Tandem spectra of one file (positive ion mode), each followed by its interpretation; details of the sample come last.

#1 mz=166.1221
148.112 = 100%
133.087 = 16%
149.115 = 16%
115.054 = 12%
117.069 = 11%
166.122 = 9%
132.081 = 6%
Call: The ion is C10H16NO+. Confidence 1.00. tR 2.1 min.
Peaks:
m/z 117.069 C9H9+ (loss of CH7NO)
m/z 132.081 C9H10N+ (loss of CH6O)
m/z 148.112 C10H14N+ (loss of H2O)
m/z 166.122 precursor

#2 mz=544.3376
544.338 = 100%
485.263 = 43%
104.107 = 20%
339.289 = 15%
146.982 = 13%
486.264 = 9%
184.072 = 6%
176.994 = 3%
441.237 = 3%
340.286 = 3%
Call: C26H52NNaO7P+; most likely C26H52NO7P as [M+Na]+. No structure assigned. Likely class: Glycerophospholipids. Confidence 0.95. tR 8.1 min.
Peaks:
m/z 104.107 C5H14NO+
m/z 340.286 C20H38NO3+
m/z 441.237 C21H39NaO6P+
m/z 485.263 C23H43NaO7P+ (loss of C3H9N)
m/z 544.338 precursor

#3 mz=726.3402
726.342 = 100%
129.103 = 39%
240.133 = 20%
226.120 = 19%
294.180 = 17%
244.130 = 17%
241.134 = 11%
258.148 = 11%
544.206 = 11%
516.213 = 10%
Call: Unassigned. tR 4.3 min.

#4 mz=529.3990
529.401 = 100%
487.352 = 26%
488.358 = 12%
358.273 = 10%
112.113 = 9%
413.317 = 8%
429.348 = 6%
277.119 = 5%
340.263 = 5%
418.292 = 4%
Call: The ion is C32H53N2O4+. Confidence 0.98. tR 4.0 min.
Peaks:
m/z 112.113 C7H14N+
m/z 277.119 C14H17N2O4+
m/z 340.263 C23H34NO+
m/z 358.273 C23H36NO2+
m/z 418.292 C25H40NO4+
m/z 429.348 C27H45N2O2+
m/z 487.352 C29H47N2O4+ (loss of C3H6)
m/z 529.401 precursor

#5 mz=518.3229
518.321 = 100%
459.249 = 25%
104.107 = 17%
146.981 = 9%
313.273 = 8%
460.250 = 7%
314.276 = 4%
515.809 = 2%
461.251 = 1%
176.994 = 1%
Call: The ion is C24H50NNaO7P+. Confidence 1.00. tR 7.9 min.
Peaks:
m/z 104.107 C5H14NO+
m/z 313.273 C19H37O3+
m/z 459.249 C21H41NaO7P+ (loss of C3H9N)
m/z 518.321 precursor

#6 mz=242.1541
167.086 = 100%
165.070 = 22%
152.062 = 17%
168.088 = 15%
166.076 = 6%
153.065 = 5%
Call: The ion is C16H20NO+. Confidence 1.00. tR 5.0 min.
Peaks:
m/z 152.062 C12H8+•
m/z 165.070 C13H9+ (loss of C3H11NO)
m/z 167.086 C13H11+ (loss of C3H9NO)

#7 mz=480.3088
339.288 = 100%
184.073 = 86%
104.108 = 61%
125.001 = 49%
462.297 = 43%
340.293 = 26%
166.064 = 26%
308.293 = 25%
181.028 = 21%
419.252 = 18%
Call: The ion is C23H47NO7P+. Confidence 1.00. tR 8.1 min.
Peaks:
m/z 104.108 C5H14NO+
m/z 308.293 C20H38NO+
m/z 339.288 C21H39O3+
m/z 462.297 C23H45NO6P+ (loss of H2O)

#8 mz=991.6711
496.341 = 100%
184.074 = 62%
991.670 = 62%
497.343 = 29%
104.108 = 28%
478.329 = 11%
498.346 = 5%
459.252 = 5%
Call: The ion is C48H101N2O14P2+. Confidence 0.98. tR 7.9 min.
Peaks:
m/z 104.108 C5H14NO+
m/z 991.670 precursor

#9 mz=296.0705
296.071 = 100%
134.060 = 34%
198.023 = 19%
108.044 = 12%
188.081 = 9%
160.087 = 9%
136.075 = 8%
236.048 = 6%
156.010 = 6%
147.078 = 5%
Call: Putatively Acetyl-sulfamethoxazole (C12H13N3O4S, [M+H]+): CC(=O)Nc1ccc(S(=O)(=O)Nc2cc(C)on2)cc1. tR 4.6 min.
Peaks:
m/z 108.044 C6H6NO+
m/z 134.060 C8H8NO+
m/z 136.075 C8H10NO+
m/z 147.078 C8H9N3+•
m/z 156.010 C6H6NO2S+
m/z 160.087 C9H10N3+
m/z 188.081 C10H10N3O+
m/z 198.023 C8H8NO3S+ (loss of C4H6N2O)
m/z 236.048 C10H10N3O2S+ (loss of C2H4O2)
m/z 296.071 precursor

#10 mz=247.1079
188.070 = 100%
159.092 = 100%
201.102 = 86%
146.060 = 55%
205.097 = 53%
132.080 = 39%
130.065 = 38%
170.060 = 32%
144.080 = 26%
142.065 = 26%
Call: [M+H]+ of N-Acetyltryptophan (C13H14N2O3); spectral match. CC(=O)NC(Cc1c[nH]c2ccccc12)C(=O)O. tR 4.1 min.
Peaks:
m/z 130.065 C9H8N+ indolylmethyl (quinolinium)
m/z 132.080 C9H10N+
m/z 142.065 C10H8N+
m/z 144.080 C10H10N+
m/z 146.060 C9H8NO+
m/z 159.092 C10H11N2+ tryptophan immonium
m/z 170.060 C11H8NO+ (loss of C2H7NO2)
m/z 188.070 C11H10NO2+ (loss of C2H5NO)
m/z 201.102 C12H13N2O+ (loss of CH2O2)
m/z 205.097 C11H13N2O2+ (loss of C2H2O)

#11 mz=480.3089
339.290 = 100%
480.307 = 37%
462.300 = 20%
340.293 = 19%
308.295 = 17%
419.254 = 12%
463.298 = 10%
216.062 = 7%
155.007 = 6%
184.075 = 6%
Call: The ion is C23H47NO7P+. Confidence 1.00. tR 8.0 min.
Peaks:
m/z 216.062 C5H15NO6P+
m/z 308.295 C20H38NO+
m/z 339.290 C21H39O3+
m/z 419.254 C21H40O6P+ (loss of C2H7NO)
m/z 462.300 C23H45NO6P+ (loss of H2O)
m/z 480.307 precursor

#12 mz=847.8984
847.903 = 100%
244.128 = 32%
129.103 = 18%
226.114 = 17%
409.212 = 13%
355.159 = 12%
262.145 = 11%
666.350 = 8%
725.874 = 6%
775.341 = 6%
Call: No annotation. tR 4.0 min.

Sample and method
Organism: Homo sapiens
Instrument: maXis
Material: lung tissue
Extract: ethyl acetate:methanol:water 2:2:1
Clinical group: cystic fibrosis
Study: Cystic Fibrosis Human lung tissue
